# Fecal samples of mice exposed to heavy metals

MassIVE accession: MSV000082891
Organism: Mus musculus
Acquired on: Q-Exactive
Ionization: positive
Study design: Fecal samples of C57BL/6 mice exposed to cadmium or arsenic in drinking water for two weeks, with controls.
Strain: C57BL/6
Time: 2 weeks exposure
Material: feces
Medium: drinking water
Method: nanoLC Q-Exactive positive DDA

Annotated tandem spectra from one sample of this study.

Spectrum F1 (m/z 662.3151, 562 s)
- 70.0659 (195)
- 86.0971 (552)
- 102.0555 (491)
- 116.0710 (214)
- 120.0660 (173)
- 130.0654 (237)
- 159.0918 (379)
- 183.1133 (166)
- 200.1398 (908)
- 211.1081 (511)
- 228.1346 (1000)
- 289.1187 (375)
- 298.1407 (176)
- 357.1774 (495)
C30H44N7O10+; most likely C30H43N7O10 as [M+H]+. No structure assigned. Class: Polypeptides.
Candidates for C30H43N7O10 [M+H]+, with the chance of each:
- CC(C)CC(NC(=O)C(N)CC(N)=O)C(=O)NC(CCC(=O)O)C(=O)NC(Cc1c[nH]c2ccccc12)C(=O)NC(C(=O)O)C(C)O (in silico) (0.15)
- other (0.85)
Peak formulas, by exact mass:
- 70.0659 C4H8N+
- 86.0971 C5H12N+
- 102.0555 C4H8NO2+
- 116.0710 C5H10NO2+
- 120.0660 C4H10NO3+
- 130.0654 C9H8N+
- 159.0918 C10H11N2+
- 183.1133 C9H15N2O2+
- 200.1398 C9H18N3O2+
- 211.1081 C10H15N2O3+
- 228.1346 C10H18N3O3+
- 289.1187 C15H17N2O4+
- 298.1407 C13H20N3O5+

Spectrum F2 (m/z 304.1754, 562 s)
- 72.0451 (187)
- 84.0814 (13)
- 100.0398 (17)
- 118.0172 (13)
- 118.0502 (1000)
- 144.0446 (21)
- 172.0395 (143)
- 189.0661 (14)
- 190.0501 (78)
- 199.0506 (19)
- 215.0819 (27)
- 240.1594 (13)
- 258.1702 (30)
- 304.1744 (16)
Ion formula probably C14H26NO6+.
Peak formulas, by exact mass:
- 72.0451 C3H6NO+
- 118.0502 C4H8NO3+
- 304.1744 C14H26NO6+ precursor

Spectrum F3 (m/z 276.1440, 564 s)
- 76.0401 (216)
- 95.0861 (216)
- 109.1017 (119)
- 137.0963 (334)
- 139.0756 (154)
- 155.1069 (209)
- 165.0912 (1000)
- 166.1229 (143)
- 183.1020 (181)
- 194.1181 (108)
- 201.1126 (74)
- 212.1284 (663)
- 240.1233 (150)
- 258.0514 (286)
C12H22NO6+; most likely C12H21NO6 as [M+H]+. No structure assigned. Class: Carboxylic acids and derivatives.
Peak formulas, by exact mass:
- 76.0401 C2H6NO2+
- 95.0861 C7H11+
- 109.1017 C8H13+
- 137.0963 C9H13O+
- 139.0756 C8H11O2+
- 155.1069 C9H15O2+
- 165.0912 C10H13O2+
- 166.1229 C10H16NO+
- 183.1020 C10H15O3+ (loss of C2H7NO3)
- 194.1181 C11H16NO2+ (loss of CH6O4)
- 201.1126 C10H17O4+ (loss of C2H5NO2)
- 212.1284 C11H18NO3+ (loss of CH2O2 + H2O)
- 240.1233 C12H18NO4+ (loss of 2 H2O)

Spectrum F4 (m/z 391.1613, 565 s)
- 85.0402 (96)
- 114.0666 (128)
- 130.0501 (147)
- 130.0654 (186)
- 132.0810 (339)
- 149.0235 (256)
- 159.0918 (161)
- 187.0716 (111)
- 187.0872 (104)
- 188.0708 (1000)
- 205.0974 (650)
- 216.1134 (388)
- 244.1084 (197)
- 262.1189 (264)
C18H23N4O6+; most likely C18H22N4O6 as [M+H]+. No structure assigned.
Candidates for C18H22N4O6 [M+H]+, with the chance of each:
- NC(CCC(=O)NCC(=O)NC(Cc1c[nH]c2ccccc12)C(=O)O)C(=O)O (in silico) (0.09)
- NC(CCC(=O)O)C(=O)NCC(=O)NC(Cc1c[nH]c2ccccc12)C(=O)O (0.06)
- NCC(=O)NC(Cc1c[nH]c2ccccc12)C(=O)NC(CCC(=O)O)C(=O)O (0.04)
- NCC(=O)NC(CCC(=O)O)C(=O)NC(Cc1c[nH]c2ccccc12)C(=O)O (0.03)
- other (0.78)
Peak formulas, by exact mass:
- 85.0402 C3H5N2O+
- 114.0666 C4H8N3O+
- 130.0501 C5H8NO3+
- 130.0654 C9H8N+
- 132.0810 C9H10N+
- 149.0235 C8H5O3+
- 159.0918 C10H11N2+
- 187.0716 C7H11N2O4+
- 187.0872 C11H11N2O+
- 188.0708 C11H10NO2+
- 205.0974 C11H13N2O2+
- 216.1134 C12H14N3O+
- 244.1084 C13H14N3O2+
- 262.1189 C13H16N3O3+

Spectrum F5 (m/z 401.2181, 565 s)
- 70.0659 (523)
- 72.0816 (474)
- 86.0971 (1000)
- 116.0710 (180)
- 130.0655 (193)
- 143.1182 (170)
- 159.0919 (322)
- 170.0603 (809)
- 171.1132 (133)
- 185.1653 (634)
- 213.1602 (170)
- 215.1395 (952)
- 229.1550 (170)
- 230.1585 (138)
C21H29N4O4+; most likely C21H28N4O4 as [M+H]+. No structure assigned.
Candidates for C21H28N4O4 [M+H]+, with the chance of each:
- CC(C)C(NC(=O)C1CCCN1C(=O)C(N)Cc1c[nH]c2ccccc12)C(=O)O (0.43)
- CC(C)C(NC(=O)C(N)Cc1c[nH]c2ccccc12)C(=O)N1CCCC1C(=O)O (0.03)
- other (0.54)
Peak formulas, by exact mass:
- 70.0659 C4H8N+
- 72.0816 C4H10N+
- 86.0971 C5H12N+
- 116.0710 C5H10NO2+
- 130.0655 C9H8N+
- 143.1182 C7H15N2O+
- 159.0919 C10H11N2+
- 170.0603 C11H8NO+
- 171.1132 C8H15N2O2+
- 185.1653 C10H21N2O+
- 213.1602 C11H21N2O2+
- 215.1395 C10H19N2O3+
- 229.1550 C11H21N2O3+

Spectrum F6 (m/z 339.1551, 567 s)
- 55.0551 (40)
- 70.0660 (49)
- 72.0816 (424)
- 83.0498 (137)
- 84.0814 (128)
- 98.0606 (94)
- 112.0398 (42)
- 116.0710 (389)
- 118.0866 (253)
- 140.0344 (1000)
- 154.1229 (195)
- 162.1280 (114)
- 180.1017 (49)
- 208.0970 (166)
C16H23N2O6+; most likely C16H22N2O6 as [M+H]+. No structure assigned. Class: Carboxylic acids and derivatives.
Peak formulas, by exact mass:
- 55.0551 C4H7+
- 70.0660 C4H8N+
- 72.0816 C4H10N+
- 83.0498 C5H7O+
- 84.0814 C5H10N+
- 98.0606 C5H8NO+
- 112.0398 C5H6NO2+
- 116.0710 C5H10NO2+
- 118.0866 C5H12NO2+
- 140.0344 C6H6NO3+
- 154.1229 C9H16NO+
- 162.1280 C11H16N+
- 180.1017 C10H14NO2+
- 208.0970 C11H14NO3+

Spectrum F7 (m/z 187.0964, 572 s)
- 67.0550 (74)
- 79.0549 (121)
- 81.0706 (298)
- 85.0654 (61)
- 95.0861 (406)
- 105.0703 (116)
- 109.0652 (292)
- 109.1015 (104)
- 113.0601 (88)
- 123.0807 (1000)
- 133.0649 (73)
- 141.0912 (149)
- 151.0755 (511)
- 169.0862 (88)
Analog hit: Azelaic acid | O=C(O)CCCCCCCC(=O)O | [M+H]+ | delta -2.0157 | -H2. So [M+H]+ of C9H14O4. Treat the relationship as a lead only.
Peak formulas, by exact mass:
- 67.0550 C5H7+
- 79.0549 C6H7+
- 81.0706 C6H9+
- 85.0654 C5H9O+
- 95.0861 C7H11+ (loss of C2H4O4)
- 105.0703 C8H9+ (loss of CH6O4)
- 109.0652 C7H9O+ (loss of C2H6O3)
- 109.1015 C8H13+ (loss of CH2O4)
- 123.0807 C8H11O+ (loss of CH2O2 + H2O)
- 133.0649 C9H9O+ (loss of 3 H2O)
- 141.0912 C8H13O2+ (loss of CH2O2)
- 151.0755 C9H11O2+ (loss of 2 H2O)
- 169.0862 C9H13O3+ (loss of H2O)

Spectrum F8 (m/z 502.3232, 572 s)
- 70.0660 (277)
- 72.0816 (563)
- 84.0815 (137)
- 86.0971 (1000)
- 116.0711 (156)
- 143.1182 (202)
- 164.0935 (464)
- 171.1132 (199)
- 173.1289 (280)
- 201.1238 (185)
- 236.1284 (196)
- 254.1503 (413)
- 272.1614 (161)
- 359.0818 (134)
C23H44N5O7+; most likely C23H43N5O7 as [M+H]+. No structure assigned. Class: Polypeptides.
Peak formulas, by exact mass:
- 70.0660 C4H8N+
- 72.0816 C4H10N+
- 84.0815 C5H10N+
- 86.0971 C5H12N+
- 116.0711 C5H10NO2+
- 143.1182 C7H15N2O+
- 164.0935 C7H10N5+
- 171.1132 C8H15N2O2+
- 173.1289 C8H17N2O2+
- 201.1238 C9H17N2O3+
- 236.1284 C13H18NO3+
- 254.1503 C12H20N3O3+
- 272.1614 C12H22N3O4+

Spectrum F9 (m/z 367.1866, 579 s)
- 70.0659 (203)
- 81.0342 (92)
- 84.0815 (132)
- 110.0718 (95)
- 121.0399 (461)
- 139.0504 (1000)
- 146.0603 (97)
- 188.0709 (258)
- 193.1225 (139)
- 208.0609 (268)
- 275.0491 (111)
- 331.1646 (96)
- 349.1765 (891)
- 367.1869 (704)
Ion formula probably C18H27N2O6+.
Peak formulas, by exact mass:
- 70.0659 C4H8N+
- 81.0342 C5H5O+
- 84.0815 C5H10N+
- 121.0399 C6H5N2O+
- 139.0504 C6H7N2O2+
- 146.0603 C9H8NO+
- 188.0709 C11H10NO2+
- 193.1225 C12H17O2+
- 208.0609 C10H10NO4+
- 349.1765 C18H25N2O5+ (loss of H2O)
- 367.1869 C18H27N2O6+ precursor

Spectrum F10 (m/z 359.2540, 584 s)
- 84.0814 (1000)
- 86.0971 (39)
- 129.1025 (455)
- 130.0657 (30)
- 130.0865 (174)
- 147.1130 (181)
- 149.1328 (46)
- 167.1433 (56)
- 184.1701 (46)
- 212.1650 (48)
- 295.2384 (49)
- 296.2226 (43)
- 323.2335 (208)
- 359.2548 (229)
C18H35N2O5+; most likely C18H34N2O5 as [M+H]+. No structure assigned.
Candidates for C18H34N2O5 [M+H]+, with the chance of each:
- NCCCCC(NC(=O)CCCCCCCCCCC(=O)O)C(=O)O (in silico) (0.13)
- other (0.87)
Peak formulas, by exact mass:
- 84.0814 C5H10N+
- 129.1025 C6H13N2O+
- 130.0865 C6H12NO2+
- 147.1130 C6H15N2O2+
- 149.1328 C11H17+
- 167.1433 C11H19O+
- 184.1701 C11H22NO+
- 212.1650 C12H22NO2+
- 295.2384 C17H31N2O2+ (loss of CH2O2 + H2O)
- 296.2226 C17H30NO3+ (loss of CH5NO2)
- 323.2335 C18H31N2O3+ (loss of 2 H2O)
- 359.2548 C18H35N2O5+ precursor

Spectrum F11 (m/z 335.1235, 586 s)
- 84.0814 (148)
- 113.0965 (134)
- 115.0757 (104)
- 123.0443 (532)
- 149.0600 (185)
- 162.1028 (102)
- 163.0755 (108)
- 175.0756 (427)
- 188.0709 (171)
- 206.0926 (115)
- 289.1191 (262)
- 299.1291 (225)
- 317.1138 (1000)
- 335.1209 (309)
Ion formula probably C16H19N2O6+.
Peak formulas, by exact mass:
- 84.0814 C5H10N+
- 113.0965 C7H13O+
- 115.0757 C6H11O2+
- 123.0443 C7H7O2+
- 149.0600 C9H9O2+
- 163.0755 C10H11O2+
- 175.0756 C11H11O2+
- 188.0709 C11H10NO2+
- 289.1191 C15H17N2O4+ (loss of CH2O2)
- 317.1138 C16H17N2O5+ (loss of H2O)

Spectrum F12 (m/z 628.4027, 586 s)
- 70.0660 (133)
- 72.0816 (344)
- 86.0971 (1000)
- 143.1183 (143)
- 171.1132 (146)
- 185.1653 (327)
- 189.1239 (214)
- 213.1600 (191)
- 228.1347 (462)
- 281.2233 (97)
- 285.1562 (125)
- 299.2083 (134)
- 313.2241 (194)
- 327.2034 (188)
C29H54N7O8+; most likely C29H53N7O8 as [M+H]+. No structure assigned. Class: Polypeptides.
Peak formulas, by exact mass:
- 70.0660 C4H8N+
- 72.0816 C4H10N+
- 86.0971 C5H12N+
- 143.1183 C7H15N2O+
- 171.1132 C8H15N2O2+
- 185.1653 C10H21N2O+
- 189.1239 C8H17N2O3+
- 213.1600 C11H21N2O2+
- 228.1347 C10H18N3O3+
- 281.2233 C16H29N2O2+
- 299.2083 C14H27N4O3+
- 313.2241 C15H29N4O3+

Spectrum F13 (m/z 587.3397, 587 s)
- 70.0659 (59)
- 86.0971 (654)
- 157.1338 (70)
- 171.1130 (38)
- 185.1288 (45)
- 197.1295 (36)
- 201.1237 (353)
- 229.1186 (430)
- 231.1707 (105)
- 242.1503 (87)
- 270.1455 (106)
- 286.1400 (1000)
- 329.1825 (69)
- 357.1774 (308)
C26H47N6O9+; most likely C26H46N6O9 as [M+H]+. No structure assigned. Class: Carboxylic acids and derivatives.
Peak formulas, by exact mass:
- 70.0659 C4H8N+
- 86.0971 C5H12N+
- 157.1338 C8H17N2O+
- 185.1288 C9H17N2O2+
- 201.1237 C9H17N2O3+
- 229.1186 C10H17N2O4+
- 231.1707 C11H23N2O3+
- 242.1503 C11H20N3O3+
- 270.1455 C12H20N3O4+
- 286.1400 C12H20N3O5+
- 357.1774 C15H25N4O6+

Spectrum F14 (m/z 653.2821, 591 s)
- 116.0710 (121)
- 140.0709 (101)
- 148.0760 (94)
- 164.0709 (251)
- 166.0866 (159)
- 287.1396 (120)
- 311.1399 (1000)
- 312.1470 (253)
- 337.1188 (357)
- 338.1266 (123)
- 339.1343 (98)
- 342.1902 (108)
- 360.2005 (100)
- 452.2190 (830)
Ion C36H40F3N2O6+; neutral C36H39F3N2O6, RDBE 17; structure open.
Peak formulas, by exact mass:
- 116.0710 C5H10NO2+
- 140.0709 C7H10NO2+
- 148.0760 C9H10NO+
- 164.0709 C9H10NO2+
- 166.0866 C9H12NO2+
- 287.1396 C16H19N2O3+
- 337.1188 C19H17N2O4+
- 452.2190 C31H28F2N+

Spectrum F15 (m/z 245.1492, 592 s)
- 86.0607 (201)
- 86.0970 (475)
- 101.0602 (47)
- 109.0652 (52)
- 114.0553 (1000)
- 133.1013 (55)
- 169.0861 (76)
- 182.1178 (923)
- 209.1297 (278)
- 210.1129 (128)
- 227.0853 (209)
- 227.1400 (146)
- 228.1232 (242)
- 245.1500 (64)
C11H21N2O4+; most likely C11H20N2O4 as [M+H]+. No structure assigned. Class: Carboxylic acids and derivatives.
Peak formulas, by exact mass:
- 86.0607 C4H8NO+
- 86.0970 C5H12N+
- 101.0602 C5H9O2+
- 109.0652 C7H9O+
- 114.0553 C5H8NO2+
- 133.1013 C10H13+
- 169.0861 C9H13O3+ (loss of C2H8N2O)
- 182.1178 C10H16NO2+ (loss of CH5NO2)
- 209.1297 C11H17N2O2+ (loss of 2 H2O)
- 210.1129 C11H16NO3+ (loss of H2O + NH3)
- 227.1400 C11H19N2O3+ (loss of H2O)
- 228.1232 C11H18NO4+ (loss of NH3)
- 245.1500 C11H21N2O4+ precursor

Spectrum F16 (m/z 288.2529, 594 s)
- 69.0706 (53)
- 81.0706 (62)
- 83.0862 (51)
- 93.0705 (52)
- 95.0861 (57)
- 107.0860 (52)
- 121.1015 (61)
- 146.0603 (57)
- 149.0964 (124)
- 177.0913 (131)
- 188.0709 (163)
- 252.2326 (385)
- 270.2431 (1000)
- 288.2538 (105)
Ion formula probably C16H34NO3+.
Peak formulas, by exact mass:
- 69.0706 C5H9+
- 81.0706 C6H9+
- 83.0862 C6H11+
- 93.0705 C7H9+
- 95.0861 C7H11+
- 107.0860 C8H11+
- 121.1015 C9H13+
- 149.0964 C10H13O+
- 252.2326 C16H30NO+ (loss of 2 H2O)
- 270.2431 C16H32NO2+ (loss of H2O)
- 288.2538 C16H34NO3+ precursor

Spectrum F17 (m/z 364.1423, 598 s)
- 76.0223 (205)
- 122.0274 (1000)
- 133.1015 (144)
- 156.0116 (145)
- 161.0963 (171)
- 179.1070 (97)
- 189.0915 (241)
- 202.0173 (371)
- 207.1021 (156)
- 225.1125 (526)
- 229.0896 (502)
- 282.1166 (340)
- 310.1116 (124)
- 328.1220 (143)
C15H26NO7S+; most likely C15H25NO7S as [M+H]+. No structure assigned. Class: Carboxylic acids and derivatives.
Peak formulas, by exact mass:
- 76.0223 C2H6NS+
- 122.0274 C3H8NO2S+
- 133.1015 C10H13+
- 156.0116 C6H6NO2S+
- 161.0963 C11H13O+
- 179.1070 C11H15O2+
- 189.0915 C12H13O2+
- 202.0173 C7H8NO4S+
- 207.1021 C12H15O3+
- 225.1125 C12H17O4+
- 229.0896 C11H17O3S+
- 282.1166 C14H20NO3S+ (loss of CH6O4)
- 310.1116 C15H20NO4S+ (loss of 3 H2O)
- 328.1220 C15H22NO5S+ (loss of 2 H2O)

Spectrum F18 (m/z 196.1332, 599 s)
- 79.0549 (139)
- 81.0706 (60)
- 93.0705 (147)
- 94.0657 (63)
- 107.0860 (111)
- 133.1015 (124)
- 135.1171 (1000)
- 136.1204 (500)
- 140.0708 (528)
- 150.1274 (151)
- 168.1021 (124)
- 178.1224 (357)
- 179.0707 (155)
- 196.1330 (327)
The ion is C11H18NO2+. May be an in-source fragment.
Peak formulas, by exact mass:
- 79.0549 C6H7+
- 81.0706 C6H9+
- 93.0705 C7H9+
- 94.0657 C6H8N+
- 107.0860 C8H11+ (loss of C3H7NO2)
- 133.1015 C10H13+ (loss of CH5NO2)
- 135.1171 C10H15+ (loss of CH3NO2)
- 140.0708 C7H10NO2+ (loss of C4H8)
- 150.1274 C10H16N+ (loss of CH2O2)
- 168.1021 C9H14NO2+ (loss of C2H4)
- 178.1224 C11H16NO+ (loss of H2O)
- 196.1330 C11H18NO2+ precursor

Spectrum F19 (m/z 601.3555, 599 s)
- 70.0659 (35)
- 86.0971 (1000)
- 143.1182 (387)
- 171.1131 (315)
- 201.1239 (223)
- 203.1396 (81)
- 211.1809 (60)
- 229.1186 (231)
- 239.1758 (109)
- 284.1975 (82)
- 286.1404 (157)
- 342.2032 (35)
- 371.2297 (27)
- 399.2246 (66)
C27H49N6O9+; most likely C27H48N6O9 as [M+H]+. No structure assigned. Class: Carboxylic acids and derivatives.
Peak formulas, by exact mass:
- 86.0971 C5H12N+
- 143.1182 C7H15N2O+
- 171.1131 C8H15N2O2+
- 201.1239 C9H17N2O3+
- 203.1396 C9H19N2O3+
- 211.1809 C12H23N2O+
- 229.1186 C10H17N2O4+
- 239.1758 C13H23N2O2+
- 284.1975 C14H26N3O3+
- 286.1404 C12H20N3O5+
- 399.2246 C18H31N4O6+

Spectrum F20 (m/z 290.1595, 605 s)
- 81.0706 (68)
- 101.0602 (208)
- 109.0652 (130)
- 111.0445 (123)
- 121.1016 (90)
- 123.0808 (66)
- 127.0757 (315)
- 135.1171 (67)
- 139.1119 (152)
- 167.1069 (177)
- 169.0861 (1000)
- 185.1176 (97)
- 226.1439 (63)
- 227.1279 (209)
The ion is C13H24NO6+.
Peak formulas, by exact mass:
- 81.0706 C6H9+
- 101.0602 C5H9O2+
- 109.0652 C7H9O+
- 111.0445 C6H7O2+
- 121.1016 C9H13+
- 123.0808 C8H11O+
- 127.0757 C7H11O2+
- 135.1171 C10H15+
- 139.1119 C9H15O+
- 167.1069 C10H15O2+
- 169.0861 C9H13O3+
- 185.1176 C10H17O3+
- 226.1439 C12H20NO3+ (loss of CH2O2 + H2O)
- 227.1279 C12H19O4+ (loss of CH5NO2)

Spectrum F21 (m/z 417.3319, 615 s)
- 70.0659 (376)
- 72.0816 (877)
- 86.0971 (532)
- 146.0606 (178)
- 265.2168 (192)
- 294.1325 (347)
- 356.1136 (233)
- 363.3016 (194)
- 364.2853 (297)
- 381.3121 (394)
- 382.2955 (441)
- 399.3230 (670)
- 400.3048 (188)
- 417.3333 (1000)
C22H45N2O5+; most likely C22H44N2O5 as [M+H]+. No structure assigned.
Peak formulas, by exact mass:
- 70.0659 C4H8N+
- 72.0816 C4H10N+
- 86.0971 C5H12N+
- 146.0606 C9H8NO+
- 363.3016 C22H39N2O2+ (loss of 3 H2O)
- 364.2853 C22H38NO3+ (loss of 2 H2O + NH3)
- 381.3121 C22H41N2O3+ (loss of 2 H2O)
- 382.2955 C22H40NO4+ (loss of H2O + NH3)
- 399.3230 C22H43N2O4+ (loss of H2O)
- 417.3333 C22H45N2O5+ precursor

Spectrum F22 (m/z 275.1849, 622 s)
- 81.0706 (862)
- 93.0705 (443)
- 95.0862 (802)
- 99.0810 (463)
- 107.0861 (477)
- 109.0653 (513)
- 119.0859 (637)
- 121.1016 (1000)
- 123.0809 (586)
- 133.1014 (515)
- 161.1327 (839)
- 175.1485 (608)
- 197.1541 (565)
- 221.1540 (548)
C14H27O5+; most likely C14H26O5 as [M+H]+. No structure assigned.
Peak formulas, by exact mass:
- 81.0706 C6H9+
- 93.0705 C7H9+
- 95.0862 C7H11+
- 99.0810 C6H11O+
- 107.0861 C8H11+
- 109.0653 C7H9O+
- 119.0859 C9H11+
- 121.1016 C9H13+
- 123.0809 C8H11O+
- 133.1014 C10H13+
- 161.1327 C12H17+
- 175.1485 C13H19+
- 197.1541 C12H21O2+ (loss of C2H6O3)
- 221.1540 C14H21O2+ (loss of 3 H2O)

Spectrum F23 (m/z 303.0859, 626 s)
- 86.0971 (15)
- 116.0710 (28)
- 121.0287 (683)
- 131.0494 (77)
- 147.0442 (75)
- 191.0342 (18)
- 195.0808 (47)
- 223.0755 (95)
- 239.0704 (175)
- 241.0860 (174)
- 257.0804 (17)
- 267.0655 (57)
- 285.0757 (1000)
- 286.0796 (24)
C16H15O6+; most likely C16H14O6 as [M+H]+. No structure assigned.
Peak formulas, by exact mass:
- 121.0287 C7H5O2+
- 131.0494 C9H7O+
- 147.0442 C9H7O2+
- 195.0808 C14H11O+
- 223.0755 C15H11O2+ (loss of CH4O4)
- 239.0704 C15H11O3+ (loss of CH2O2 + H2O)
- 241.0860 C15H13O3+ (loss of CH2O3)
- 267.0655 C16H11O4+ (loss of 2 H2O)
- 285.0757 C16H13O5+ (loss of H2O)

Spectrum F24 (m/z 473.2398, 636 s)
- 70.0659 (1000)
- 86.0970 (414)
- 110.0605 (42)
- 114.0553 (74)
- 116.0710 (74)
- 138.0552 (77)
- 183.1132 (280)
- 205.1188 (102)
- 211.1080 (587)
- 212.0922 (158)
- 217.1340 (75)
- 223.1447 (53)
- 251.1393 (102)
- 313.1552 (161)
C24H33N4O6+; most likely C24H32N4O6 as [M+H]+. No structure assigned.
Peak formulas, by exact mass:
- 70.0659 C4H8N+
- 86.0970 C5H12N+
- 110.0605 C6H8NO+
- 114.0553 C5H8NO2+
- 116.0710 C5H10NO2+
- 138.0552 C7H8NO2+
- 183.1132 C9H15N2O2+
- 205.1188 C8H17N2O4+
- 211.1080 C10H15N2O3+
- 212.0922 C10H14NO4+
- 217.1340 C13H17N2O+
- 223.1447 C12H19N2O2+
- 251.1393 C13H19N2O3+
- 313.1552 C18H21N2O3+

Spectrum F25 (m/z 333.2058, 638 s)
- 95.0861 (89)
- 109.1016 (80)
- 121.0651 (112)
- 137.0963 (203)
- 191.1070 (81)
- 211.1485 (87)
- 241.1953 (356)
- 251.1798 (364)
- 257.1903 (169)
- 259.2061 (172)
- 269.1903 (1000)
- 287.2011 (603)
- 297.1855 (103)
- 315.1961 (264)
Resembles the [M+H]+ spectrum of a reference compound (C=CC1(C)CC(O)C2(CCC3C(C)(C(=O)O)CCCC3(C)C2=O)C1, m/z 335.2217); the precursor differs by -H2. Likely C20H28O4, observed as [M+H]+. The scaffold is a hypothesis.
Peak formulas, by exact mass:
- 109.1016 C8H13+
- 121.0651 C8H9O+
- 137.0963 C9H13O+
- 191.1070 C12H15O2+
- 211.1485 C16H19+
- 241.1953 C18H25+ (loss of C2H4O4)
- 251.1798 C19H23+ (loss of CH6O4)
- 269.1903 C19H25O+ (loss of CH2O2 + H2O)
- 287.2011 C19H27O2+ (loss of CH2O2)
- 297.1855 C20H25O2+ (loss of 2 H2O)
- 315.1961 C20H27O3+ (loss of H2O)

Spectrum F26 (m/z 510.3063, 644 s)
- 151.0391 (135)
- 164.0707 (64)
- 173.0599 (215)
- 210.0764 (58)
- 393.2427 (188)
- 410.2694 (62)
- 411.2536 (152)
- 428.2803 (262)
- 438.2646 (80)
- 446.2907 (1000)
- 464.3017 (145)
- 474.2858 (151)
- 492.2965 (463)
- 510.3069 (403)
Level 4: C27H44NO8+.
Peak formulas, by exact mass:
- 151.0391 C8H7O3+
- 164.0707 C9H10NO2+
- 173.0599 C11H9O2+
- 210.0764 C10H12NO4+
- 393.2427 C26H33O3+
- 410.2694 C26H36NO3+
- 411.2536 C26H35O4+ (loss of CH9NO4)
- 428.2803 C26H38NO4+ (loss of CH6O4)
- 438.2646 C27H36NO4+ (loss of H8O4)
- 446.2907 C26H40NO5+ (loss of CH2O2 + H2O)
- 464.3017 C26H42NO6+ (loss of CH2O2)
- 474.2858 C27H40NO6+ (loss of 2 H2O)
- 492.2965 C27H42NO7+ (loss of H2O)
- 510.3069 C27H44NO8+ precursor

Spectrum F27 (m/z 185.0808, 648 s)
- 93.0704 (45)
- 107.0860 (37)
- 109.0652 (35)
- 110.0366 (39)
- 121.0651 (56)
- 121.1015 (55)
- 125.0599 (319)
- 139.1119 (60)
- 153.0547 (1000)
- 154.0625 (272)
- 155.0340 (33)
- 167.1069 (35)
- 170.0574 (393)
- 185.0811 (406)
Formula C9H12O4, ion [M+H]+. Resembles 3,4,5-Trimethoxyphenol (COc1cc(O)cc(OC)c1OC) but not peak for peak; possibly an isomer. (Benzenoids > Phenols).
Peak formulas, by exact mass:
- 125.0599 C7H9O2+ (loss of C2H4O2)
- 153.0547 C8H9O3+ (loss of CH4O)
- 154.0625 C8H10O3+•
- 155.0340 C7H7O4+ (loss of C2H6)
- 170.0574 C8H10O4+•
- 185.0811 C9H13O4+ precursor

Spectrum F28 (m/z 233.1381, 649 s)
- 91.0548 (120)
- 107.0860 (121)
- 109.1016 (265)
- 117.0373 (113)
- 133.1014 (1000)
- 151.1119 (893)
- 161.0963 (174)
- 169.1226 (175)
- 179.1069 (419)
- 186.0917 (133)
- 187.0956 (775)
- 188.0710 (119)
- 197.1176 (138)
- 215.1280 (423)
C11H21O5+; most likely C11H20O5 as [M+H]+. No structure assigned.
Candidates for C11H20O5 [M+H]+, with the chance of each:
- 3-hydroxyundecanedioic acid, O=C(O)CCCCCCCC(O)CC(=O)O (0.45)
- other (0.55)
Peak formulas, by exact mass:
- 91.0548 C7H7+
- 107.0860 C8H11+
- 109.1016 C8H13+
- 133.1014 C10H13+
- 151.1119 C10H15O+ (loss of CH6O4)
- 161.0963 C11H13O+ (loss of H8O4)
- 169.1226 C10H17O2+ (loss of CH2O2 + H2O)
- 179.1069 C11H15O2+ (loss of 3 H2O)
- 197.1176 C11H17O3+ (loss of 2 H2O)
- 215.1280 C11H19O4+ (loss of H2O)

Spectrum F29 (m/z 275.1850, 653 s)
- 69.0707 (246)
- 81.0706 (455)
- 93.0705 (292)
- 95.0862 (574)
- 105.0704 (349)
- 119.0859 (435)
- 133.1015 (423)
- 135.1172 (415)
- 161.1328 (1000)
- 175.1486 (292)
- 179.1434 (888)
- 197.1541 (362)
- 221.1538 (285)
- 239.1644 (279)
C14H27O5+; most likely C14H26O5 as [M+H]+. No structure assigned.
Peak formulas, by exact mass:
- 69.0707 C5H9+
- 81.0706 C6H9+
- 93.0705 C7H9+
- 95.0862 C7H11+
- 105.0704 C8H9+
- 119.0859 C9H11+
- 133.1015 C10H13+
- 135.1172 C10H15+
- 161.1328 C12H17+
- 175.1486 C13H19+
- 179.1434 C12H19O+ (loss of C2H8O4)
- 197.1541 C12H21O2+ (loss of C2H6O3)
- 221.1538 C14H21O2+ (loss of 3 H2O)
- 239.1644 C14H23O3+ (loss of 2 H2O)

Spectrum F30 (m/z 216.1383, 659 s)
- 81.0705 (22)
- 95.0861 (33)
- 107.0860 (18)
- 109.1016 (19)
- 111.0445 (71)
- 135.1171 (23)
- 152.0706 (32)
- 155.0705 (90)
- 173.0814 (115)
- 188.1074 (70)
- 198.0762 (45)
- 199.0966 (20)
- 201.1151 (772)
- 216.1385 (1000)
The ion is C14H18NO+. This ion alone may not settle the call.
Peak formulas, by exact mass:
- 95.0861 C7H11+
- 188.1074 C12H14NO+ (loss of C2H4)
- 201.1151 C13H15NO+•
- 216.1385 C14H18NO+ precursor
